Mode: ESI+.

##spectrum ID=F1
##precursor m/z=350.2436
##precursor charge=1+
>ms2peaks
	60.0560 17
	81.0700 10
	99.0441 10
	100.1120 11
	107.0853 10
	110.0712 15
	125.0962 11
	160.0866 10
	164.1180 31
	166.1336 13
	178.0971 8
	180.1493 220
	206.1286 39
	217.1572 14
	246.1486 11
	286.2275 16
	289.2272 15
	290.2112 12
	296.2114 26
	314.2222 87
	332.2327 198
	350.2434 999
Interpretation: Ion C19H32N3O3+, likely [M+H]+ of C19H31N3O3; structure open. Estimated probability 0.92. RT = 4.3 min.
Assigned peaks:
- 350.2434 = precursor
- 332.2327 = C19H30N3O2+ (loss of H2O)
- 314.2222 = C19H28N3O+ (loss of 2 H2O)
- 296.2114 = C19H26N3+ (loss of 3 H2O)
- 290.2112 = C18H28NO2+ (loss of CH4N2O)
- 289.2272 = C18H29N2O+ (loss of CH3NO2)
- 286.2275 = C18H28N3+ (loss of CH2O2 + H2O)
- 246.1486 = C15H20NO2+
- 206.1286 = C11H16N3O+
- 180.1493 = C10H18N3+
- 166.1336 = C9H16N3+
- 164.1180 = C9H14N3+
- 160.0866 = C9H10N3+
- 110.0712 = C5H8N3+
- 107.0853 = C8H11+
- 100.1120 = C6H14N+
- 99.0441 = C5H7O2+
- 81.0700 = C6H9+

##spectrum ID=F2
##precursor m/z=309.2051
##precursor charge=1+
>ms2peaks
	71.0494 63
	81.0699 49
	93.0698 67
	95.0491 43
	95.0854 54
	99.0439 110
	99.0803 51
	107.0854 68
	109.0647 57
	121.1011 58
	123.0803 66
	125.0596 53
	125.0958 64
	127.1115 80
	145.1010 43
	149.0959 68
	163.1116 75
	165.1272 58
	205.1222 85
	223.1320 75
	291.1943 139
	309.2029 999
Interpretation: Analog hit: FA 18:3;O2 | [M+H-H2O]+ | delta +15.9949 | +O. That gives C18H29O4+. The formula is firmer than the structure. RT = 4.2 min.
Assigned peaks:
- 309.2029 = precursor
- 291.1943 = C18H27O3+ (loss of H2O)
- 223.1320 = C13H19O3+ (loss of C5H10O)
- 205.1222 = C13H17O2+
- 165.1272 = C11H17O+
- 163.1116 = C11H15O+
- 149.0959 = C10H13O+
- 145.1010 = C11H13+
- 125.0596 = C7H9O2+
- 123.0803 = C8H11O+
- 121.1011 = C9H13+
- 109.0647 = C7H9O+
- 107.0854 = C8H11+
- 99.0803 = C6H11O+
- 99.0439 = C5H7O2+
- 95.0854 = C7H11+
- 95.0491 = C6H7O+
- 93.0698 = C7H9+
- 81.0699 = C6H9+
- 71.0494 = C4H7O+

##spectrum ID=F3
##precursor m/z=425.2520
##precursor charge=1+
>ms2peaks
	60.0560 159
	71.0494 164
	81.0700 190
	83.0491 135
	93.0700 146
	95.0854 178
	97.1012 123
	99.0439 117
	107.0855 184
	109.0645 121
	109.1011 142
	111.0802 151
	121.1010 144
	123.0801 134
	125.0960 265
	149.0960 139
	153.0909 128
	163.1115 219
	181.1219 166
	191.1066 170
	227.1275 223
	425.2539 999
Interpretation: The ion is best explained as C23H37O7+. RT = 4.5 min.
Assigned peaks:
- 425.2539 = precursor
- 227.1275 = C12H19O4+
- 191.1066 = C12H15O2+
- 181.1219 = C11H17O2+
- 163.1115 = C11H15O+
- 153.0909 = C9H13O2+
- 149.0960 = C10H13O+
- 123.0801 = C8H11O+
- 121.1010 = C9H13+
- 111.0802 = C7H11O+
- 109.1011 = C8H13+
- 109.0645 = C7H9O+
- 107.0855 = C8H11+
- 99.0439 = C5H7O2+
- 97.1012 = C7H13+
- 95.0854 = C7H11+
- 93.0700 = C7H9+
- 83.0491 = C5H7O+
- 81.0700 = C6H9+
- 71.0494 = C4H7O+

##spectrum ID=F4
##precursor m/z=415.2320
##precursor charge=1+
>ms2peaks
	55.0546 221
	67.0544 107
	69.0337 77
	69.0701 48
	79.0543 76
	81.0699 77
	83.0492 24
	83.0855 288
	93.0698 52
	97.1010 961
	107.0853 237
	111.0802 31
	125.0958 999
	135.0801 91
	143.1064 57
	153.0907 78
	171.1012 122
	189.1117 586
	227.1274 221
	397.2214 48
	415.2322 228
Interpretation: The ion is C21H35O8+. Estimated probability 0.94. RT = 4.6 min.
Assigned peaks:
- 415.2322 = precursor
- 397.2214 = C21H33O7+ (loss of H2O)
- 227.1274 = C12H19O4+
- 189.1117 = C9H17O4+
- 171.1012 = C9H15O3+
- 153.0907 = C9H13O2+
- 143.1064 = C8H15O2+
- 135.0801 = C9H11O+
- 107.0853 = C8H11+
- 97.1010 = C7H13+
- 93.0698 = C7H9+
- 83.0855 = C6H11+
- 81.0699 = C6H9+
- 79.0543 = C6H7+
- 69.0701 = C5H9+
- 69.0337 = C4H5O+
- 67.0544 = C5H7+
- 55.0546 = C4H7+

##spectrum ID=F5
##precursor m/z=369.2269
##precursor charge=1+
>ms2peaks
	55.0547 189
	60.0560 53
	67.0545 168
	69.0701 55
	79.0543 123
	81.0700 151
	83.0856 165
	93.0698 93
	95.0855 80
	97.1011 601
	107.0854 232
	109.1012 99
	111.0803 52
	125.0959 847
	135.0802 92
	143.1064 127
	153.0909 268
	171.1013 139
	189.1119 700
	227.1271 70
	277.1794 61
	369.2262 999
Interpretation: The ion is C20H33O6+. Estimated probability 0.98. RT = 4.5 min.
Assigned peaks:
- 369.2262 = precursor
- 277.1794 = C17H25O3+ (loss of C3H8O3)
- 227.1271 = C12H19O4+
- 189.1119 = C9H17O4+
- 171.1013 = C9H15O3+
- 153.0909 = C9H13O2+
- 143.1064 = C8H15O2+
- 135.0802 = C9H11O+
- 111.0803 = C7H11O+
- 109.1012 = C8H13+
- 107.0854 = C8H11+
- 97.1011 = C7H13+
- 95.0855 = C7H11+
- 93.0698 = C7H9+
- 83.0856 = C6H11+
- 81.0700 = C6H9+
- 79.0543 = C6H7+
- 69.0701 = C5H9+
- 67.0545 = C5H7+
- 55.0547 = C4H7+

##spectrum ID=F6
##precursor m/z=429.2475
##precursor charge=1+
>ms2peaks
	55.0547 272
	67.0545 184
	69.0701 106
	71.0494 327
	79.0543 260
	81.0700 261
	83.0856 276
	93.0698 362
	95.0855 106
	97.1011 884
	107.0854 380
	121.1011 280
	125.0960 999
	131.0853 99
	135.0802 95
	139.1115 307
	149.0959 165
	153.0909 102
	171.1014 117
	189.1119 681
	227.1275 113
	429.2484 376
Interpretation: Ion C22H37O8+, likely [M+H]+ of C22H36O8; structure open. Estimated probability 0.80. RT = 4.5 min.
Assigned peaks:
- 429.2484 = precursor
- 227.1275 = C12H19O4+
- 189.1119 = C9H17O4+
- 171.1014 = C9H15O3+
- 153.0909 = C9H13O2+
- 149.0959 = C10H13O+
- 139.1115 = C9H15O+
- 135.0802 = C9H11O+
- 131.0853 = C10H11+
- 121.1011 = C9H13+
- 107.0854 = C8H11+
- 97.1011 = C7H13+
- 95.0855 = C7H11+
- 93.0698 = C7H9+
- 83.0856 = C6H11+
- 81.0700 = C6H9+
- 79.0543 = C6H7+
- 71.0494 = C4H7O+
- 69.0701 = C5H9+
- 67.0545 = C5H7+
- 55.0547 = C4H7+

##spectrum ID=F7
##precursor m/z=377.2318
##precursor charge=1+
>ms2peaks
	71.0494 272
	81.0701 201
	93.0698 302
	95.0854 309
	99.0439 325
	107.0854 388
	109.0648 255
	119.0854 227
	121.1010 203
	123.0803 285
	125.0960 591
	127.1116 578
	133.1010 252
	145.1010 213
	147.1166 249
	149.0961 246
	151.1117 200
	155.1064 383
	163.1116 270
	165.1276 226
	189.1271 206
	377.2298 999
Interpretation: Best ion formula, uncertain: C22H33O5+. Estimated probability 0.84. RT = 4.5 min.
Assigned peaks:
- 377.2298 = precursor
- 189.1271 = C13H17O+
- 165.1276 = C11H17O+
- 163.1116 = C11H15O+
- 155.1064 = C9H15O2+
- 151.1117 = C10H15O+
- 149.0961 = C10H13O+
- 147.1166 = C11H15+
- 145.1010 = C11H13+
- 133.1010 = C10H13+
- 127.1116 = C8H15O+
- 123.0803 = C8H11O+
- 121.1010 = C9H13+
- 119.0854 = C9H11+
- 109.0648 = C7H9O+
- 107.0854 = C8H11+
- 99.0439 = C5H7O2+
- 95.0854 = C7H11+
- 93.0698 = C7H9+
- 81.0701 = C6H9+
- 71.0494 = C4H7O+

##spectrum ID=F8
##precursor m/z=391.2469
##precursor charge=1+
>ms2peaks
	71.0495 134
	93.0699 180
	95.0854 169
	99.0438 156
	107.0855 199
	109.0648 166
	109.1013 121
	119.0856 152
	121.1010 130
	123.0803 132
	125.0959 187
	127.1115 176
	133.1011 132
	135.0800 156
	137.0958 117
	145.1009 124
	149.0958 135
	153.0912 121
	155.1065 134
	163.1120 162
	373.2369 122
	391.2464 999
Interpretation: The ion is C23H35O5+. Estimated probability 0.98. RT = 4.5 min.
Assigned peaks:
- 391.2464 = precursor
- 373.2369 = C23H33O4+ (loss of H2O)
- 163.1120 = C11H15O+
- 155.1065 = C9H15O2+
- 153.0912 = C9H13O2+
- 149.0958 = C10H13O+
- 145.1009 = C11H13+
- 137.0958 = C9H13O+
- 135.0800 = C9H11O+
- 133.1011 = C10H13+
- 127.1115 = C8H15O+
- 123.0803 = C8H11O+
- 121.1010 = C9H13+
- 119.0856 = C9H11+
- 109.1013 = C8H13+
- 109.0648 = C7H9O+
- 107.0855 = C8H11+
- 99.0438 = C5H7O2+
- 95.0854 = C7H11+
- 93.0699 = C7H9+
- 71.0495 = C4H7O+

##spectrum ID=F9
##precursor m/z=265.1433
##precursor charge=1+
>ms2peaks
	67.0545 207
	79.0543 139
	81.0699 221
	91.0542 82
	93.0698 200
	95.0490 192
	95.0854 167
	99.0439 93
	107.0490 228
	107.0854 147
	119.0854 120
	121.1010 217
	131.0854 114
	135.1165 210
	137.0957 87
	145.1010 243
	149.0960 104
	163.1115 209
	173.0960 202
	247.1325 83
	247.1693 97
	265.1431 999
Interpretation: The ion is C15H21O4+. Estimated probability 0.99. RT = 4.6 min.
Assigned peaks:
- 265.1431 = precursor
- 247.1325 = C15H19O3+ (loss of H2O)
- 173.0960 = C12H13O+ (loss of C3H8O3)
- 163.1115 = C11H15O+
- 149.0960 = C10H13O+
- 145.1010 = C11H13+
- 137.0957 = C9H13O+
- 135.1165 = C10H15+
- 131.0854 = C10H11+
- 121.1010 = C9H13+
- 119.0854 = C9H11+
- 107.0854 = C8H11+
- 107.0490 = C7H7O+
- 99.0439 = C5H7O2+
- 95.0854 = C7H11+
- 95.0490 = C6H7O+
- 93.0698 = C7H9+
- 91.0542 = C7H7+
- 81.0699 = C6H9+
- 79.0543 = C6H7+
- 67.0545 = C5H7+

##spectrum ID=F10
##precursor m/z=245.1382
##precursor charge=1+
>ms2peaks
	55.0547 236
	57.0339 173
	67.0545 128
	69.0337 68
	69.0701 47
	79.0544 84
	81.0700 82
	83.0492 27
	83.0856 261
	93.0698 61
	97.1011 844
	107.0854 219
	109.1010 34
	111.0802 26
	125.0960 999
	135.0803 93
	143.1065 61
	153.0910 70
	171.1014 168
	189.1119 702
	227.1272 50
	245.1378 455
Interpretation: The ion is C12H21O5+. Estimated probability 1.00. RT = 4.6 min.
Assigned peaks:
- 245.1378 = precursor
- 227.1272 = C12H19O4+ (loss of H2O)
- 189.1119 = C9H17O4+ (loss of C3H4O)
- 171.1014 = C9H15O3+ (loss of C3H6O2)
- 153.0910 = C9H13O2+ (loss of C3H8O3)
- 143.1065 = C8H15O2+
- 135.0803 = C9H11O+
- 107.0854 = C8H11+
- 97.1011 = C7H13+
- 93.0698 = C7H9+
- 83.0856 = C6H11+
- 81.0700 = C6H9+
- 79.0544 = C6H7+
- 69.0701 = C5H9+
- 69.0337 = C4H5O+
- 67.0545 = C5H7+
- 57.0339 = C3H5O+
- 55.0547 = C4H7+

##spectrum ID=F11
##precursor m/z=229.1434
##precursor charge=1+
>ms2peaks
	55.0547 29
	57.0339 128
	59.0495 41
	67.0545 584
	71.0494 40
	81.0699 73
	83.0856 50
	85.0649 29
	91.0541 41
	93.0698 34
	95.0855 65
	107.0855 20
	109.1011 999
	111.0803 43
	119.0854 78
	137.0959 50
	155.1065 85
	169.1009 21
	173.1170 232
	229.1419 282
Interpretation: Ion C12H21O4+, likely [M+H]+ of C12H20O4; structure open. Estimated probability 0.95. RT = 4.2 min.
Assigned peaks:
- 229.1419 = precursor
- 173.1170 = C9H17O3+ (loss of C3H4O)
- 155.1065 = C9H15O2+ (loss of C3H6O2)
- 137.0959 = C9H13O+ (loss of C3H8O3)
- 119.0854 = C9H11+
- 111.0803 = C7H11O+
- 109.1011 = C8H13+
- 95.0855 = C7H11+
- 91.0541 = C7H7+
- 83.0856 = C6H11+
- 81.0699 = C6H9+
- 71.0494 = C4H7O+
- 67.0545 = C5H7+
- 59.0495 = C3H7O+
- 57.0339 = C3H5O+

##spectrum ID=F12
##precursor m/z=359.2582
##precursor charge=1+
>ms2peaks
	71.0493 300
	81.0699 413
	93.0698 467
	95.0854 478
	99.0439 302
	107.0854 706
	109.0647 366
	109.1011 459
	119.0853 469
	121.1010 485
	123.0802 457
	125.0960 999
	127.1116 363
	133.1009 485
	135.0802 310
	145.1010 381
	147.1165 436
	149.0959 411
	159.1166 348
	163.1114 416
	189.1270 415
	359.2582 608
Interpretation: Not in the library, but it fragments like Medrysone (CC(=O)C1CCC2C3CC(C)C4=CC(=O)CCC4(C)C3C(O)CC12C) offset by +14.0157 = +CH2. That gives C23H34O3 ([M+H]+). The formula is firmer than the structure. RT = 4.3 min.
Assigned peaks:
- 359.2582 = precursor
- 189.1270 = C13H17O+
- 163.1114 = C11H15O+
- 159.1166 = C12H15+
- 149.0959 = C10H13O+
- 147.1165 = C11H15+
- 145.1010 = C11H13+
- 135.0802 = C9H11O+
- 133.1009 = C10H13+
- 123.0802 = C8H11O+
- 121.1010 = C9H13+
- 119.0853 = C9H11+
- 109.1011 = C8H13+
- 109.0647 = C7H9O+
- 107.0854 = C8H11+
- 95.0854 = C7H11+
- 93.0698 = C7H9+
- 81.0699 = C6H9+
- 71.0493 = C4H7O+

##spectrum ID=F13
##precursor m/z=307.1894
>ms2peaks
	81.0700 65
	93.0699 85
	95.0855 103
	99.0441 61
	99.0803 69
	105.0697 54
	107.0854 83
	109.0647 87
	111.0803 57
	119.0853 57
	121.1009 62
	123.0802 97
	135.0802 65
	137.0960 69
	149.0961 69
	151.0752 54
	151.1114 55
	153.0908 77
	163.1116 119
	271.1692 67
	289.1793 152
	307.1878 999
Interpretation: Unknown. RT = 4.3 min

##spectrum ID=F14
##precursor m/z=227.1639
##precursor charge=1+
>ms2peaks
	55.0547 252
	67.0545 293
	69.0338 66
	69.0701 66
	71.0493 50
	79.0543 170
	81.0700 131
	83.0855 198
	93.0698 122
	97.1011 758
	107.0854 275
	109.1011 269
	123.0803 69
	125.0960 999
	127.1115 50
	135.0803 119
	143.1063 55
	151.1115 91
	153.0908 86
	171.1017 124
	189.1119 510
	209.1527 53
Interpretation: The ion is C13H23O3+. Estimated probability 1.00. RT = 4.5 min.
Assigned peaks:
- 209.1527 = C13H21O2+ (loss of H2O)
- 171.1017 = C9H15O3+ (loss of C4H8)
- 153.0908 = C9H13O2+ (loss of C4H10O)
- 151.1115 = C10H15O+ (loss of C3H8O2)
- 143.1063 = C8H15O2+ (loss of C5H8O)
- 127.1115 = C8H15O+
- 123.0803 = C8H11O+
- 109.1011 = C8H13+
- 107.0854 = C8H11+
- 97.1011 = C7H13+
- 93.0698 = C7H9+
- 83.0855 = C6H11+
- 81.0700 = C6H9+
- 79.0543 = C6H7+
- 71.0493 = C4H7O+
- 69.0701 = C5H9+
- 69.0338 = C4H5O+
- 67.0545 = C5H7+
- 55.0547 = C4H7+

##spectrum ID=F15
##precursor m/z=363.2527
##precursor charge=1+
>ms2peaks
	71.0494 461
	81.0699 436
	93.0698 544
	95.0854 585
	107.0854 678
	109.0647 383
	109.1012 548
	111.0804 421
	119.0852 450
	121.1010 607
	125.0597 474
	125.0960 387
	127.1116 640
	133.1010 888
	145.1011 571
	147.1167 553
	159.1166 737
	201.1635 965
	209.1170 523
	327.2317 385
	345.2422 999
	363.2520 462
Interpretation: The ion is C22H35O4+. Estimated probability 0.99. RT = 4.2 min.
Assigned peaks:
- 363.2520 = precursor
- 345.2422 = C22H33O3+ (loss of H2O)
- 327.2317 = C22H31O2+ (loss of 2 H2O)
- 209.1170 = C12H17O3+
- 201.1635 = C15H21+
- 159.1166 = C12H15+
- 147.1167 = C11H15+
- 145.1011 = C11H13+
- 133.1010 = C10H13+
- 127.1116 = C8H15O+
- 125.0597 = C7H9O2+
- 121.1010 = C9H13+
- 119.0852 = C9H11+
- 111.0804 = C7H11O+
- 109.1012 = C8H13+
- 109.0647 = C7H9O+
- 107.0854 = C8H11+
- 95.0854 = C7H11+
- 93.0698 = C7H9+
- 81.0699 = C6H9+
- 71.0494 = C4H7O+

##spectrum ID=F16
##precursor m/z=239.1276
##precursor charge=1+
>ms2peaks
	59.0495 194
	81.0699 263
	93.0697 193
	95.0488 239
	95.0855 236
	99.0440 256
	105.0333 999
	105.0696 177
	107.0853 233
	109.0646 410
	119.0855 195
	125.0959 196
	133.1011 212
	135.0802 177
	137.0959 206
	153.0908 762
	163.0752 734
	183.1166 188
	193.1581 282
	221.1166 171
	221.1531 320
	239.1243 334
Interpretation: Ion C13H19O4+, likely [M+H]+ of C13H18O4; structure open. Estimated probability 0.72. RT = 4.3 min.
Assigned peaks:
- 221.1166 = C13H17O3+ (loss of H2O)
- 163.0752 = C10H11O2+ (loss of C3H8O2)
- 153.0908 = C9H13O2+ (loss of C4H6O2)
- 137.0959 = C9H13O+
- 135.0802 = C9H11O+
- 133.1011 = C10H13+
- 119.0855 = C9H11+
- 109.0646 = C7H9O+
- 107.0853 = C8H11+
- 105.0696 = C8H9+
- 105.0333 = C7H5O+
- 99.0440 = C5H7O2+
- 95.0855 = C7H11+
- 95.0488 = C6H7O+
- 93.0697 = C7H9+
- 81.0699 = C6H9+
- 59.0495 = C3H7O+

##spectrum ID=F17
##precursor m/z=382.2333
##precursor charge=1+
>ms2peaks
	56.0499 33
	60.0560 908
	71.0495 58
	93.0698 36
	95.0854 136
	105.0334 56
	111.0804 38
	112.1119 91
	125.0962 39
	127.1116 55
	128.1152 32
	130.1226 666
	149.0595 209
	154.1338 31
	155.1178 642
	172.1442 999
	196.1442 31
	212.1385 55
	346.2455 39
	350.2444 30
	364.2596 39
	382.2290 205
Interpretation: Best formula C19H31N3O5 as [M+H]+; not identified further. RT = 4.3 min.
Assigned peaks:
- 382.2290 = precursor
- 212.1385 = C10H18N3O2+
- 172.1442 = C8H18N3O+
- 155.1178 = C8H15N2O+
- 149.0595 = C9H9O2+
- 130.1226 = C7H16NO+
- 127.1116 = C8H15O+
- 112.1119 = C7H14N+
- 105.0334 = C7H5O+
- 95.0854 = C7H11+
- 71.0495 = C4H7O+

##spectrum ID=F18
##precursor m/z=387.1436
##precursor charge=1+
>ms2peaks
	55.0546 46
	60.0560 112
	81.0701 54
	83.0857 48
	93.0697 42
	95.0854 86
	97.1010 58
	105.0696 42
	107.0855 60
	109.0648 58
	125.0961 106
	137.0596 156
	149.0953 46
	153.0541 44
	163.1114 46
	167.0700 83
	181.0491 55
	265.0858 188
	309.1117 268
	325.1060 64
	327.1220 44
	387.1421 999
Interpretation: Best ion formula, uncertain: C21H23O7+. Estimated probability 0.76. RT = 4.3 min.
Assigned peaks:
- 387.1421 = precursor
- 327.1220 = C19H19O5+ (loss of C2H4O2)
- 325.1060 = C19H17O5+ (loss of C2H6O2)
- 309.1117 = C19H17O4+ (loss of C2H6O3)
- 265.0858 = C17H13O3+
- 181.0491 = C9H9O4+
- 167.0700 = C9H11O3+
- 163.1114 = C11H15O+
- 153.0541 = C8H9O3+
- 149.0953 = C10H13O+
- 137.0596 = C8H9O2+
- 109.0648 = C7H9O+
- 107.0855 = C8H11+
- 105.0696 = C8H9+
- 97.1010 = C7H13+
- 95.0854 = C7H11+
- 93.0697 = C7H9+
- 83.0857 = C6H11+
- 81.0701 = C6H9+
- 55.0546 = C4H7+

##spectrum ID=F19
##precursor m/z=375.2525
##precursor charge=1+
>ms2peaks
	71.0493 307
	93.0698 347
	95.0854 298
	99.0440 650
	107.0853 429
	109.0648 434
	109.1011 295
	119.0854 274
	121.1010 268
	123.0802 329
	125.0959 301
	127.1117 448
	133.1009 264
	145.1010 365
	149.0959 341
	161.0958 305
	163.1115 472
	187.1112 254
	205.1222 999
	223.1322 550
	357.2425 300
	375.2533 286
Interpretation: The ion is C23H35O4+. Estimated probability 0.99. RT = 4.5 min.
Assigned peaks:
- 375.2533 = precursor
- 357.2425 = C23H33O3+ (loss of H2O)
- 223.1322 = C13H19O3+
- 205.1222 = C13H17O2+
- 187.1112 = C13H15O+
- 163.1115 = C11H15O+
- 161.0958 = C11H13O+
- 149.0959 = C10H13O+
- 145.1010 = C11H13+
- 133.1009 = C10H13+
- 127.1117 = C8H15O+
- 123.0802 = C8H11O+
- 121.1010 = C9H13+
- 119.0854 = C9H11+
- 109.1011 = C8H13+
- 109.0648 = C7H9O+
- 107.0853 = C8H11+
- 99.0440 = C5H7O2+
- 95.0854 = C7H11+
- 93.0698 = C7H9+
- 71.0493 = C4H7O+

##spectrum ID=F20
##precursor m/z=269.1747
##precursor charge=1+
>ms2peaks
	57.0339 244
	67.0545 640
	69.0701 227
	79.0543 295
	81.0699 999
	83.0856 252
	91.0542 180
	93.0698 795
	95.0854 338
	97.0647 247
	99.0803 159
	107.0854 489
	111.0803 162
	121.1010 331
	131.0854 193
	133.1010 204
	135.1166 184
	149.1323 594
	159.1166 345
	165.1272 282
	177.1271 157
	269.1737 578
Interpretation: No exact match. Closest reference: Dodecanedioic acid, O=C(O)CCCCCCCCCCC(=O)O ([M+H-H2O]+ 213.1485), shifted by +56.0262 (+C3H4O). Ion formula C15H25O4+. The link is tentative. RT = 4.2 min.
Assigned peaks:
- 269.1737 = precursor
- 177.1271 = C12H17O+ (loss of C3H8O3)
- 165.1272 = C11H17O+
- 159.1166 = C12H15+
- 149.1323 = C11H17+
- 135.1166 = C10H15+
- 133.1010 = C10H13+
- 131.0854 = C10H11+
- 121.1010 = C9H13+
- 111.0803 = C7H11O+
- 107.0854 = C8H11+
- 99.0803 = C6H11O+
- 97.0647 = C6H9O+
- 95.0854 = C7H11+
- 93.0698 = C7H9+
- 91.0542 = C7H7+
- 83.0856 = C6H11+
- 81.0699 = C6H9+
- 79.0543 = C6H7+
- 69.0701 = C5H9+
- 67.0545 = C5H7+
- 57.0339 = C3H5O+

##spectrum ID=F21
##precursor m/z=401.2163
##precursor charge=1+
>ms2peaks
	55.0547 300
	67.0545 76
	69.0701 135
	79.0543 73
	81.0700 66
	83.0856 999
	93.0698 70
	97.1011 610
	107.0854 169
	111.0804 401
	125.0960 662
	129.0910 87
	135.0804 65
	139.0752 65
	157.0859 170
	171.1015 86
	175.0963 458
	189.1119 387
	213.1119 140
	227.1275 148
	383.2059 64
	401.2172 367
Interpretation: Best ion formula, uncertain: C20H33O8+. Estimated probability 0.70. RT = 4.4 min.
Assigned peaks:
- 401.2172 = precursor
- 383.2059 = C20H31O7+ (loss of H2O)
- 227.1275 = C12H19O4+
- 213.1119 = C11H17O4+
- 189.1119 = C9H17O4+
- 175.0963 = C8H15O4+
- 171.1015 = C9H15O3+
- 157.0859 = C8H13O3+
- 139.0752 = C8H11O2+
- 135.0804 = C9H11O+
- 129.0910 = C7H13O2+
- 111.0804 = C7H11O+
- 107.0854 = C8H11+
- 97.1011 = C7H13+
- 93.0698 = C7H9+
- 83.0856 = C6H11+
- 81.0700 = C6H9+
- 79.0543 = C6H7+
- 69.0701 = C5H9+
- 67.0545 = C5H7+
- 55.0547 = C4H7+

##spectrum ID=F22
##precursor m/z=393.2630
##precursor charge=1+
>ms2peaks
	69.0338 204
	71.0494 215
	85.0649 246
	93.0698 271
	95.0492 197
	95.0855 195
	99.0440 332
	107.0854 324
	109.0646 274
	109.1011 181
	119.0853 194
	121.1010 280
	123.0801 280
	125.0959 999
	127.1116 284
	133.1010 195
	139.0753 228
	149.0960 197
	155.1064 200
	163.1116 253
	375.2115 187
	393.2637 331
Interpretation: The ion is C23H37O5+. This ion alone may not settle the call. Estimated probability 0.97. RT = 4.2 min.
Assigned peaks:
- 393.2637 = precursor
- 163.1116 = C11H15O+
- 155.1064 = C9H15O2+
- 149.0960 = C10H13O+
- 139.0753 = C8H11O2+
- 133.1010 = C10H13+
- 127.1116 = C8H15O+
- 123.0801 = C8H11O+
- 121.1010 = C9H13+
- 119.0853 = C9H11+
- 109.1011 = C8H13+
- 109.0646 = C7H9O+
- 107.0854 = C8H11+
- 99.0440 = C5H7O2+
- 95.0855 = C7H11+
- 95.0492 = C6H7O+
- 93.0698 = C7H9+
- 85.0649 = C5H9O+
- 71.0494 = C4H7O+
- 69.0338 = C4H5O+

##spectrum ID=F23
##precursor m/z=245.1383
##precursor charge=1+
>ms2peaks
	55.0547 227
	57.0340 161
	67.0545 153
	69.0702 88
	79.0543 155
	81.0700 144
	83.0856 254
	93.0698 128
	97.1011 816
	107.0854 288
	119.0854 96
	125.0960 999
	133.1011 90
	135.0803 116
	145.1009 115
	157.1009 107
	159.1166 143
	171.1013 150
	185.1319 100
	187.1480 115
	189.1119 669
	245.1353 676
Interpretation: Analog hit: Diethyl 2-methyl-3-oxosuccinate | CCOC(=O)C(=O)C(C)C(=O)OCC | [M+H]+ | delta +42.0470 | +C3H6. So [M+H]+ of C12H20O5. Treat the relationship as a lead only. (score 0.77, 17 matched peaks). RT = 4.2 min.
Assigned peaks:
- 245.1353 = precursor
- 189.1119 = C9H17O4+ (loss of C3H4O)
- 171.1013 = C9H15O3+ (loss of C3H6O2)
- 135.0803 = C9H11O+
- 107.0854 = C8H11+
- 97.1011 = C7H13+
- 93.0698 = C7H9+
- 83.0856 = C6H11+
- 81.0700 = C6H9+
- 79.0543 = C6H7+
- 69.0702 = C5H9+
- 67.0545 = C5H7+
- 57.0340 = C3H5O+
- 55.0547 = C4H7+

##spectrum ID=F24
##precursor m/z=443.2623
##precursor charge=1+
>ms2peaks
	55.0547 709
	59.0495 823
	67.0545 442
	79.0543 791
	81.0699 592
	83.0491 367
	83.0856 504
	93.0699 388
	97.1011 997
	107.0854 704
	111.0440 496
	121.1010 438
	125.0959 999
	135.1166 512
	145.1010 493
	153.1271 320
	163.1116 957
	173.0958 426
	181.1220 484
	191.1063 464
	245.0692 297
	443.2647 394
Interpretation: Level 4: C23H38O8 | [M+H]+. RT = 4.4 min.
Assigned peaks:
- 443.2647 = precursor
- 191.1063 = C12H15O2+
- 181.1220 = C11H17O2+
- 173.0958 = C12H13O+
- 163.1116 = C11H15O+
- 153.1271 = C10H17O+
- 145.1010 = C11H13+
- 135.1166 = C10H15+
- 121.1010 = C9H13+
- 111.0440 = C6H7O2+
- 107.0854 = C8H11+
- 97.1011 = C7H13+
- 93.0699 = C7H9+
- 83.0856 = C6H11+
- 83.0491 = C5H7O+
- 81.0699 = C6H9+
- 79.0543 = C6H7+
- 67.0545 = C5H7+
- 59.0495 = C3H7O+
- 55.0547 = C4H7+

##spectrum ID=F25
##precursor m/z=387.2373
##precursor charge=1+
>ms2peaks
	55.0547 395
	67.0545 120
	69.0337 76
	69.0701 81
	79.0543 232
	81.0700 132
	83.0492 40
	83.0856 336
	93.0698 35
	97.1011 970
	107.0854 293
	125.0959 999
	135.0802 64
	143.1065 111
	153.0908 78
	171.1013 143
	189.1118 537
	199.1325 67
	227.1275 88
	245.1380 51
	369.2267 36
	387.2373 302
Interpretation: The ion is C20H35O7+. Estimated probability 1.00. RT = 4.4 min.
Assigned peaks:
- 387.2373 = precursor
- 245.1380 = C12H21O5+
- 227.1275 = C12H19O4+
- 199.1325 = C11H19O3+
- 189.1118 = C9H17O4+
- 171.1013 = C9H15O3+
- 153.0908 = C9H13O2+
- 143.1065 = C8H15O2+
- 135.0802 = C9H11O+
- 107.0854 = C8H11+
- 97.1011 = C7H13+
- 83.0856 = C6H11+
- 81.0700 = C6H9+
- 79.0543 = C6H7+
- 69.0701 = C5H9+
- 69.0337 = C4H5O+
- 67.0545 = C5H7+
- 55.0547 = C4H7+

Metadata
Source given for the study: environmental samples
MS platform: Q Exactive
Method: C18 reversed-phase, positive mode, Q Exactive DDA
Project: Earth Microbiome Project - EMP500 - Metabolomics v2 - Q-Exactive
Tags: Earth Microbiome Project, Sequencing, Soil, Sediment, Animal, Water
